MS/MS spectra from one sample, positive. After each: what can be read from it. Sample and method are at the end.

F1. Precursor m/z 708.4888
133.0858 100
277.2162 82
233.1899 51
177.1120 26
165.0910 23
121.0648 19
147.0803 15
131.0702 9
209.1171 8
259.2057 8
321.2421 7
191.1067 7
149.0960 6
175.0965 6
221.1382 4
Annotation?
Likely formula C36H66O12 ([M+NH4]+, ion C36H70NO12+). Confidence 0.90. Observed at 13.7 min.
Ranked candidates for C36H66O12 [M+NH4]+: Octoxynol-11, CC(C)(C)CC(C)(C)c1ccc(OCCOCCOCCOCCOCCOCCOCCOCCOCCOCCOCCO)cc1, p=44% | CCCCCCCCc1ccc(OCCOCCOCCOCCOCCOCCOCCOCCOCCOCCOCCO)cc1, p=20% | something else, p=36%
Peaks: 121.0648 = C8H9O+ | 131.0702 = C6H11O3+ | 133.0858 = C6H13O3+ | 147.0803 = C10H11O+ | 149.0960 = C10H13O+ | 165.0910 = C10H13O2+ | 175.0965 = C8H15O4+ | 177.1120 = C8H17O4+ | 191.1067 = C12H15O2+ | 209.1171 = C12H17O3+ | 221.1382 = C10H21O5+ | 233.1899 = C16H25O+ | 259.2057 = C18H27O+ | 277.2162 = C18H29O2+ | 321.2421 = C20H33O3+

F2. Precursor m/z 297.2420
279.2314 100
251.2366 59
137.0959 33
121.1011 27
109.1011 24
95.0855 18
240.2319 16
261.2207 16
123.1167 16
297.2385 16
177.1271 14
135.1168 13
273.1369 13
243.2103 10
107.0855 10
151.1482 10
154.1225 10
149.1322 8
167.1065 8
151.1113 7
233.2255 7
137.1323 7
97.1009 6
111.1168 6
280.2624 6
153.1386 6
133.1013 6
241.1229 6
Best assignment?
Ion formula C18H33O3+; adduct and structure open. Confidence 1.00. Observed at 14.2 min.
Peaks: 95.0855 = C7H11+ | 97.1009 = C7H13+ | 107.0855 = C8H11+ | 109.1011 = C8H13+ | 111.1168 = C8H15+ | 121.1011 = C9H13+ | 123.1167 = C9H15+ | 133.1013 = C10H13+ | 135.1168 = C10H15+ | 137.0959 = C9H13O+ | 137.1323 = C10H17+ | 149.1322 = C11H17+ | 151.1113 = C10H15O+ | 151.1482 = C11H19+ | 167.1065 = C10H15O2+ | 233.2255 = C17H29+ loss of CH2O2 + H2O | 243.2103 = C18H27+ loss of 3 H2O | 251.2366 = C17H31O+ loss of CH2O2 | 261.2207 = C18H29O+ loss of 2 H2O | 279.2314 = C18H31O2+ loss of H2O

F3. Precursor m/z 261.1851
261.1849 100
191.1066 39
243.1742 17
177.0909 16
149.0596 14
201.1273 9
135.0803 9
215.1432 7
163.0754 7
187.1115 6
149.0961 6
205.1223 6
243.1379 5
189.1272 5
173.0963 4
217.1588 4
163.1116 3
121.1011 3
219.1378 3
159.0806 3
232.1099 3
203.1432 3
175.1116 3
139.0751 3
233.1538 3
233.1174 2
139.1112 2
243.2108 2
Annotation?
Likely formula C17H24O2 ([M+H]+, ion C17H25O2+). Confidence 0.85. Observed at 14.6 min.
Peaks: 121.1011 = C9H13+ | 135.0803 = C9H11O+ | 139.0751 = C8H11O2+ | 139.1112 = C9H15O+ | 149.0596 = C9H9O2+ | 149.0961 = C10H13O+ | 159.0806 = C11H11O+ | 163.0754 = C10H11O2+ loss of C7H14 | 163.1116 = C11H15O+ loss of C6H10O | 173.0963 = C12H13O+ loss of C5H12O | 175.1116 = C12H15O+ loss of C5H10O | 177.0909 = C11H13O2+ loss of C6H12 | 187.1115 = C13H15O+ loss of C4H10O | 189.1272 = C13H17O+ loss of C4H8O | 191.1066 = C12H15O2+ loss of C5H10 | 201.1273 = C14H17O+ loss of C3H8O | 203.1432 = C14H19O+ loss of C3H6O | 205.1223 = C13H17O2+ loss of C4H8 | 215.1432 = C15H19O+ loss of C2H6O | 217.1588 = C15H21O+ loss of C2H4O | 219.1378 = C14H19O2+ loss of C3H6 | 233.1538 = C15H21O2+ loss of C2H4 | 243.1742 = C17H23O+ loss of H2O | 261.1849 = precursor

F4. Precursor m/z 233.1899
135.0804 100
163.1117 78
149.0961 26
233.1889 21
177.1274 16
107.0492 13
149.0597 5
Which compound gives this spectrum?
Ion formula C16H25O+; adduct and structure open. Confidence 1.00. Observed at 15.3 min.
Ranked candidates for C16H24O [M+H]+: 6-ethoxy-1,1,4,4-tetramethyl-2,3-dihydronaphthalene, CCOc1ccc2c(c1)C(C)(C)CCC2(C)C, p=6% | 3-ethyl-5,5,8,8-tetramethyl-6,7-dihydronaphthalen-2-ol, CCc1cc2c(cc1O)C(C)(C)CCC2(C)C, p=5% | something else, p=89%
Peaks: 107.0492 = C7H7O+ | 135.0804 = C9H11O+ loss of C7H14 | 149.0961 = C10H13O+ loss of C6H12 | 163.1117 = C11H15O+ loss of C5H10 | 177.1274 = C12H17O+ loss of C4H8 | 233.1889 = precursor

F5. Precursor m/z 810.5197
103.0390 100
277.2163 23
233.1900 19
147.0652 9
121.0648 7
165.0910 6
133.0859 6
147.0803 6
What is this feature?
Likely formula C40H72O15 ([M+NH4]+, ion C40H76NO15+). Confidence 0.98. Observed at 15.0 min.
Ranked candidates for C40H72O15 [M+NH4]+: CCCCCCCCc1ccc(OCCOCCOCCOCCOCCOCCOCCOCCOCCOCCOCCOCCOCC(=O)O)cc1, p=25% | CC(C)(C)CC(C)(C)c1ccc(OCCOCCOCCOCCOCCOCCOCCOCCOCCOCCOCCOCCOCC(=O)O)cc1 (in silico), p=13% | something else, p=62%
Peaks: 103.0390 = C4H7O3+ | 121.0648 = C8H9O+ | 133.0859 = C6H13O3+ | 147.0652 = C6H11O4+ | 147.0803 = C10H11O+ | 165.0910 = C10H13O2+ | 233.1900 = C16H25O+ | 277.2163 = C18H29O2+

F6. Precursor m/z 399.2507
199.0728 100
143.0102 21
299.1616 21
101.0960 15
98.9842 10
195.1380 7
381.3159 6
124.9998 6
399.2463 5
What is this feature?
Level 3: C18H39O7P | [M+H]+ | Tri(butoxyethyl)phosphate or isomer | C(CCC)OCCOP(=O)(OCCOCCCC)OCCOCCCC. Observed at 14.7 min.
Peaks: 98.9842 = H4O4P+ | 101.0960 = C6H13O+ | 124.9998 = C2H6O4P+ | 143.0102 = C2H8O5P+ | 199.0728 = C6H16O5P+ | 299.1616 = C12H28O6P+ | 399.2463 = precursor

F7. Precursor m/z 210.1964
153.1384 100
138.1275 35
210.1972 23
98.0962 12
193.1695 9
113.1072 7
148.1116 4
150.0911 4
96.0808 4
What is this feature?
Likely formula C12H23N3 ([M+H]+, ion C12H24N3+). Confidence 0.85. Observed at 13.1 min.
Peaks: 96.0808 = C6H10N+ | 98.0962 = C6H12N+ | 113.1072 = C6H13N2+ loss of C6H11N | 138.1275 = C9H16N+ loss of C3H8N2 | 153.1384 = C9H17N2+ loss of C3H7N | 193.1695 = C12H21N2+ loss of NH3 | 210.1972 = precursor

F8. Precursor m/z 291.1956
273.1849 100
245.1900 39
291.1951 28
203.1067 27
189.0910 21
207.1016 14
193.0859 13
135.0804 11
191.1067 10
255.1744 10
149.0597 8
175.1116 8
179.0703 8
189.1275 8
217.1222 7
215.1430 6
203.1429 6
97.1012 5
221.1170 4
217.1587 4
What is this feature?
Likely formula C18H26O3 ([M+H]+, ion C18H27O3+). Confidence 0.89. Observed at 15.5 min.
Peaks: 97.1012 = C7H13+ | 135.0804 = C9H11O+ | 149.0597 = C9H9O2+ | 175.1116 = C12H15O+ | 179.0703 = C10H11O3+ | 189.0910 = C12H13O2+ | 189.1275 = C13H17O+ | 191.1067 = C12H15O2+ | 193.0859 = C11H13O3+ loss of C7H14 | 203.1067 = C13H15O2+ loss of C5H12O | 203.1429 = C14H19O+ loss of C4H8O2 | 207.1016 = C12H15O3+ loss of C6H12 | 215.1430 = C15H19O+ loss of C3H8O2 | 217.1222 = C14H17O2+ loss of C4H10O | 217.1587 = C15H21O+ loss of C3H6O2 | 221.1170 = C13H17O3+ loss of C5H10 | 245.1900 = C17H25O+ loss of CH2O2 | 255.1744 = C18H23O+ loss of 2 H2O | 273.1849 = C18H25O2+ loss of H2O | 291.1951 = precursor

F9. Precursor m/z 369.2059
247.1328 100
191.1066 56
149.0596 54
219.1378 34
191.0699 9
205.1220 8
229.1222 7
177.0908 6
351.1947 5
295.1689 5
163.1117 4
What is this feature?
Ion formula C23H29O4+; adduct and structure open. Confidence 0.97. Observed at 14.9 min.
Peaks: 149.0596 = C9H9O2+ | 163.1117 = C11H15O+ | 177.0908 = C11H13O2+ | 191.0699 = C11H11O3+ | 191.1066 = C12H15O2+ | 205.1220 = C13H17O2+ | 219.1378 = C14H19O2+ | 229.1222 = C15H17O2+ | 247.1328 = C15H19O3+ | 295.1689 = C20H23O2+ loss of C3H6O2 | 351.1947 = C23H27O3+ loss of H2O

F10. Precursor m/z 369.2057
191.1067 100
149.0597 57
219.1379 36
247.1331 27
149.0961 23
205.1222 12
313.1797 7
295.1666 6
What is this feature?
Ion formula C23H29O4+; adduct and structure open. Confidence 0.97. Observed at 13.7 min.
Peaks: 149.0597 = C9H9O2+ | 149.0961 = C10H13O+ | 191.1067 = C12H15O2+ | 205.1222 = C13H17O2+ | 219.1379 = C14H19O2+ | 247.1331 = C15H19O3+ | 313.1797 = C20H25O3+ loss of C3H4O

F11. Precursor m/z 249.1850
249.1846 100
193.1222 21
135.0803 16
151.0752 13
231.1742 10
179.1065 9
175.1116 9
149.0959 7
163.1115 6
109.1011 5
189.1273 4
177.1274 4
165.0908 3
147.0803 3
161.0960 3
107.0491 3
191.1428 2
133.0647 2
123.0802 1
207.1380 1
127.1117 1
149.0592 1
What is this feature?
Ion formula C16H25O2+; adduct and structure open. Confidence 1.00. Observed at 14.8 min.
Peaks: 107.0491 = C7H7O+ | 109.1011 = C8H13+ | 123.0802 = C8H11O+ | 127.1117 = C8H15O+ | 133.0647 = C9H9O+ | 135.0803 = C9H11O+ | 147.0803 = C10H11O+ | 149.0592 = C9H9O2+ | 149.0959 = C10H13O+ | 151.0752 = C9H11O2+ loss of C7H14 | 161.0960 = C11H13O+ loss of C5H12O | 163.1115 = C11H15O+ loss of C5H10O | 165.0908 = C10H13O2+ loss of C6H12 | 175.1116 = C12H15O+ loss of C4H10O | 177.1274 = C12H17O+ loss of C4H8O | 179.1065 = C11H15O2+ loss of C5H10 | 189.1273 = C13H17O+ loss of C3H8O | 191.1428 = C13H19O+ loss of C3H6O | 193.1222 = C12H17O2+ loss of C4H8 | 207.1380 = C13H19O2+ loss of C3H6 | 231.1742 = C16H23O+ loss of H2O | 249.1846 = precursor

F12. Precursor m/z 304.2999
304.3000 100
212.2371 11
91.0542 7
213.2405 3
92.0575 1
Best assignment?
[M]+ of C21H38N: Benzododecinium, CCCCCCCCCCCC[N+](C)(C)Cc1ccccc1, or an isomer much like it. Confidence 0.97. Observed at 14.1 min.
Ranked candidates for C21H38N [M]+: Benzododecinium, CCCCCCCCCCCC[N+](C)(C)Cc1ccccc1, p=97% | something else, p=3%
Peaks: 91.0542 = C7H7+ | 212.2371 = C14H30N+ loss of C7H8 | 304.3000 = precursor

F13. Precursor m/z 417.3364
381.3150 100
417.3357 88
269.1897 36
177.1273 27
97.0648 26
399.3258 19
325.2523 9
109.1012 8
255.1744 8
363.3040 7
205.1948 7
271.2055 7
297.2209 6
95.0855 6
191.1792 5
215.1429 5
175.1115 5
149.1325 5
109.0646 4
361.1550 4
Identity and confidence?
Likely formula C27H44O3 ([M+H]+, ion C27H45O3+). Confidence 0.76. Observed at 15.3 min.
Peaks: 95.0855 = C7H11+ | 97.0648 = C6H9O+ | 109.0646 = C7H9O+ | 109.1012 = C8H13+ | 149.1325 = C11H17+ | 175.1115 = C12H15O+ | 177.1273 = C12H17O+ | 191.1792 = C14H23+ | 205.1948 = C15H25+ | 215.1429 = C15H19O+ | 271.2055 = C19H27O+ | 363.3040 = C27H39+ loss of 3 H2O | 381.3150 = C27H41O+ loss of 2 H2O | 399.3258 = C27H43O2+ loss of H2O | 417.3357 = precursor

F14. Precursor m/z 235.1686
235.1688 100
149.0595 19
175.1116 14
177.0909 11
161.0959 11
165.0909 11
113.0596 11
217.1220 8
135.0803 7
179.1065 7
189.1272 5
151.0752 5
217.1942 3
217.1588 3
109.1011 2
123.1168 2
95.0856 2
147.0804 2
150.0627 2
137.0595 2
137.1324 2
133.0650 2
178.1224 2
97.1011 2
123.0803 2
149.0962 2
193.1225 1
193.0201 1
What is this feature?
Likely formula C15H22O2 ([M+H]+, ion C15H23O2+). Confidence 0.96. Observed at 13.6 min.
Peaks: 95.0856 = C7H11+ | 97.1011 = C7H13+ | 109.1011 = C8H13+ | 113.0596 = C6H9O2+ | 123.0803 = C8H11O+ | 123.1168 = C9H15+ | 133.0650 = C9H9O+ | 135.0803 = C9H11O+ | 137.0595 = C8H9O2+ loss of C7H14 | 137.1324 = C10H17+ loss of C5H6O2 | 147.0804 = C10H11O+ loss of C5H12O | 149.0595 = C9H9O2+ loss of C6H14 | 149.0962 = C10H13O+ loss of C5H10O | 151.0752 = C9H11O2+ loss of C6H12 | 161.0959 = C11H13O+ loss of C4H10O | 165.0909 = C10H13O2+ loss of C5H10 | 175.1116 = C12H15O+ loss of C3H8O | 177.0909 = C11H13O2+ loss of C4H10 | 179.1065 = C11H15O2+ loss of C4H8 | 189.1272 = C13H17O+ loss of C2H6O | 193.1225 = C12H17O2+ loss of C3H6 | 217.1588 = C15H21O+ loss of H2O | 235.1688 = precursor

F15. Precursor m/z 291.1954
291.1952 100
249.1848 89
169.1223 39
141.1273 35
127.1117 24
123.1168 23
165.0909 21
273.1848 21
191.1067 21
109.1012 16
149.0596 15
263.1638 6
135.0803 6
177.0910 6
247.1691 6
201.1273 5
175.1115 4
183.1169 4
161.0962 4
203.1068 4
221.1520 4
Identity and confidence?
Ion formula C18H27O3+; adduct and structure open. Confidence 0.97. Observed at 12.9 min.
Peaks: 109.1012 = C8H13+ | 123.1168 = C9H15+ | 127.1117 = C8H15O+ | 135.0803 = C9H11O+ | 141.1273 = C9H17O+ | 149.0596 = C9H9O2+ | 161.0962 = C11H13O+ | 165.0909 = C10H13O2+ | 169.1223 = C10H17O2+ | 175.1115 = C12H15O+ | 177.0910 = C11H13O2+ | 191.1067 = C12H15O2+ | 201.1273 = C14H17O+ loss of C4H10O2 | 203.1068 = C13H15O2+ loss of C5H12O | 247.1691 = C16H23O2+ loss of C2H4O | 249.1848 = C16H25O2+ loss of C2H2O | 263.1638 = C16H23O3+ loss of C2H4 | 273.1848 = C18H25O2+ loss of H2O | 291.1952 = precursor

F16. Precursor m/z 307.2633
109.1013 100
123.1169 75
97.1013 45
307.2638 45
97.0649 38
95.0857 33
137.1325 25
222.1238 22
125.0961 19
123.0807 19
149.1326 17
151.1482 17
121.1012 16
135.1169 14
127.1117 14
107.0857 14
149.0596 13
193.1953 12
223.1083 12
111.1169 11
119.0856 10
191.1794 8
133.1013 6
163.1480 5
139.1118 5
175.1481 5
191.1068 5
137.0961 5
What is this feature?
Likely formula C20H34O2 ([M+H]+, ion C20H35O2+). Confidence 0.87. Observed at 13.0 min.
Peaks: 95.0857 = C7H11+ | 97.0649 = C6H9O+ | 97.1013 = C7H13+ | 107.0857 = C8H11+ | 109.1013 = C8H13+ | 111.1169 = C8H15+ | 119.0856 = C9H11+ | 121.1012 = C9H13+ | 123.0807 = C8H11O+ | 123.1169 = C9H15+ | 125.0961 = C8H13O+ | 127.1117 = C8H15O+ | 133.1013 = C10H13+ | 135.1169 = C10H15+ | 137.0961 = C9H13O+ | 137.1325 = C10H17+ | 139.1118 = C9H15O+ | 149.1326 = C11H17+ | 151.1482 = C11H19+ | 163.1480 = C12H19+ | 175.1481 = C13H19+ | 191.1794 = C14H23+ | 193.1953 = C14H25+ | 307.2638 = precursor

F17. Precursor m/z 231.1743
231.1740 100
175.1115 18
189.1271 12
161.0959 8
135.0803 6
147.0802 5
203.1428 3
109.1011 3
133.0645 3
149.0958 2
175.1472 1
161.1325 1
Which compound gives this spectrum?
Ion formula C16H23O+; adduct and structure open. Confidence 0.99. Observed at 13.7 min.
Peaks: 109.1011 = C8H13+ | 133.0645 = C9H9O+ loss of C7H14 | 135.0803 = C9H11O+ loss of C7H12 | 147.0802 = C10H11O+ loss of C6H12 | 149.0958 = C10H13O+ loss of C6H10 | 161.0959 = C11H13O+ loss of C5H10 | 161.1325 = C12H17+ loss of C4H6O | 175.1115 = C12H15O+ loss of C4H8 | 175.1472 = C13H19+ loss of C3H4O | 189.1271 = C13H17O+ loss of C3H6 | 203.1428 = C14H19O+ loss of C2H4 | 231.1740 = precursor

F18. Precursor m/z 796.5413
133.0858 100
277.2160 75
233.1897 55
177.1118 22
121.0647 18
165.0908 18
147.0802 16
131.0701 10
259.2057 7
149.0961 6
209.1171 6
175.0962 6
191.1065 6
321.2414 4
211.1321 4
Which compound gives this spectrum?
Likely formula C40H74O14 ([M+NH4]+, ion C40H78NO14+). Confidence 0.92. Observed at 13.3 min.
Ranked candidates for C40H74O14 [M+NH4]+: Triton X-100.13, CC(C)(C)CC(C)(C)c1ccc(OCCOCCOCCOCCOCCOCCOCCOCCOCCOCCOCCOCCOCCO)cc1, p=46% | CCCCCCCCc1ccc(OCCOCCOCCOCCOCCOCCOCCOCCOCCOCCOCCOCCOCCO)cc1, p=13% | something else, p=41%
Peaks: 121.0647 = C8H9O+ | 131.0701 = C6H11O3+ | 133.0858 = C6H13O3+ | 147.0802 = C10H11O+ | 149.0961 = C10H13O+ | 165.0908 = C10H13O2+ | 175.0962 = C8H15O4+ | 177.1118 = C8H17O4+ | 191.1065 = C12H15O2+ | 209.1171 = C12H17O3+ | 211.1321 = C12H19O3+ | 233.1897 = C16H25O+ | 259.2057 = C18H27O+ | 277.2160 = C18H29O2+ | 321.2414 = C20H33O3+

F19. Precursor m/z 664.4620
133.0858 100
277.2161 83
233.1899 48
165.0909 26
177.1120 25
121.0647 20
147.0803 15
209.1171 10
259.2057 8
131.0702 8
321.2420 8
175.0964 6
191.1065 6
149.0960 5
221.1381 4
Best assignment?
Likely formula C34H62O11 ([M+NH4]+, ion C34H66NO11+). Class: Benzene and substituted derivatives. Confidence 0.97. Observed at 13.9 min.
Ranked candidates for C34H62O11 [M+NH4]+: Oxtoxynol-10, CC(C)(C)CC(C)(C)c1ccc(OCCOCCOCCOCCOCCOCCOCCOCCOCCOCCO)cc1, p=47% | CCCCCCCCc1ccc(OCCOCCOCCOCCOCCOCCOCCOCCOCCOCCO)cc1, p=9% | CCCCCC(C)(C)c1ccc(OCCOCCOCCOCCOCCOCCOCCOCCOCCOCCO)cc1, p=3% | something else, p=41%
Peaks: 121.0647 = C8H9O+ | 131.0702 = C6H11O3+ | 133.0858 = C6H13O3+ | 147.0803 = C10H11O+ | 149.0960 = C10H13O+ | 165.0909 = C10H13O2+ | 175.0964 = C8H15O4+ | 177.1120 = C8H17O4+ | 191.1065 = C12H15O2+ | 209.1171 = C12H17O3+ | 221.1381 = C10H21O5+ | 233.1899 = C16H25O+ | 259.2057 = C18H27O+ | 277.2161 = C18H29O2+ | 321.2420 = C20H33O3+

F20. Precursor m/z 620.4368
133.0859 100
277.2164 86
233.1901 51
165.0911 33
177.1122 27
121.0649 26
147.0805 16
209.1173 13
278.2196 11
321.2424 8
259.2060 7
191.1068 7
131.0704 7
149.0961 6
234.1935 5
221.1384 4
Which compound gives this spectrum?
Likely formula C32H58O10 ([M+NH4]+, ion C32H62NO10+). Confidence 1.00. Observed at 14.1 min.
Ranked candidates for C32H58O10 [M+NH4]+: Igepal CA, CC(C)(C)CC(C)(C)c1ccc(OCCOCCOCCOCCOCCOCCOCCOCCOCCO)cc1, p=44% | CCCCCCCCc1ccc(OCCOCCOCCOCCOCCOCCOCCOCCOCCO)cc1, p=14% | something else, p=42%
Peaks: 121.0649 = C8H9O+ | 131.0704 = C6H11O3+ | 133.0859 = C6H13O3+ | 147.0805 = C10H11O+ | 149.0961 = C10H13O+ | 165.0911 = C10H13O2+ | 177.1122 = C8H17O4+ | 191.1068 = C12H15O2+ | 209.1173 = C12H17O3+ | 221.1384 = C10H21O5+ | 233.1901 = C16H25O+ | 259.2060 = C18H27O+ | 277.2164 = C18H29O2+ | 321.2424 = C20H33O3+

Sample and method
Organism or sample type: Homo sapiens
Acquired on: LTQ Orbitrap Velos
Time: 24 h
Material: primary human airway epithelial cells
Treatment: mock infection
Method: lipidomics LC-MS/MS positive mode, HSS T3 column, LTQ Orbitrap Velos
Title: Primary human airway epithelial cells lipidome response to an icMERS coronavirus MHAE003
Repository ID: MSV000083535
